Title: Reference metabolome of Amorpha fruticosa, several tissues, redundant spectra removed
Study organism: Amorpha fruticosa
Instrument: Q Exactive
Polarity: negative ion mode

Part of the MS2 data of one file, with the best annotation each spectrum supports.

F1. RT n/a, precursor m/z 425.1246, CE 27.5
173.0608 100 C11H9O2-
191.0715 94 C11H11O3-
163.0766 52 C10H11O2-
425.1244 51 C23H21O8- (precursor)
351.0875 19 C20H15O6- loss of C3H6O2
161.0247 10 C9H5O3-
177.0191 10 C9H5O4-
95.0504 9 C6H7O-
149.0246 9 C8H5O3-
133.0298 8 C8H5O2-
Interpretation: Ion formula C23H21O8-; adduct and structure open.

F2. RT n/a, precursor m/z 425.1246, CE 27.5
425.1247 100 C23H21O8- (precursor)
395.0771 23 C21H15O8- loss of C2H6
233.0457 18 C12H9O5- loss of C11H12O3
161.0246 18 C9H5O3-
410.1014 15 C22H18O8-•
65.0033 7 C4HO-
377.0660 6
189.0556 6 C11H9O3-
177.0197 5 C9H5O4-
207.0669 5 C11H11O4-
Interpretation: Ion formula C23H21O8-; adduct and structure open.

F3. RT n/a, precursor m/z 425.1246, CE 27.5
223.0613 100 C11H11O5-
219.0664 98 C12H11O4-
208.0378 62 C10H8O5-•
175.0765 43 C11H11O2-
193.0144 42 C9H5O5-
239.1079 36 C16H15O2- loss of C7H6O6
201.0558 29 C12H9O3-
107.0505 27 C7H7O-
237.0922 22 C16H13O2- loss of C7H8O6
165.0195 17 C8H5O4-
Interpretation: Ion formula C23H21O8-; adduct and structure open.

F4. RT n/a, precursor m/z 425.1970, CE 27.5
425.1971 100 C25H29O6- (precursor)
239.1079 41 C16H15O2- loss of C9H14O4
223.0768 27 C15H11O2-
381.2076 23 C24H29O4- loss of CO2
281.1186 23 C18H17O3- loss of C7H12O3
407.1869 22 C25H27O5- loss of H2O
267.0666 19 C16H11O4- loss of C9H18O2
211.0769 17 C14H11O2-
252.0432 12 C15H8O4-•
345.1860 10 C24H25O2- loss of CH4O4
Interpretation: Likely formula C25H30O6 ([M-H]-, ion C25H29O6-).

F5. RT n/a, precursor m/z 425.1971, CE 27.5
425.1970 100 C25H29O6- (precursor)
136.0167 6 C7H4O3-•
164.0117 5
321.1340 3 C17H21O6- loss of C8H8
65.0033 2 C4HO-
171.0453 2 C11H7O2-
176.0120 2
267.0659 1 C16H11O4- loss of C9H18O2
383.1862 1 C23H27O5- loss of C2H2O
107.0140 1
Interpretation: Likely formula C25H30O6 ([M-H]-, ion C25H29O6-).
Candidates for C25H30O6 [M-H]-, with the chance of each: CC(=CCc1c(O)cc2c(c1O)C(=O)CC(c1ccccc1)O2)CCC(O)C(C)(C)O (in silico): 0.13; CC(=CCc1c(O)cc(O)c2c1OC(c1ccccc1)CC2=O)CCC(O)C(C)(C)O (in silico): 0.09; none of these: 0.78
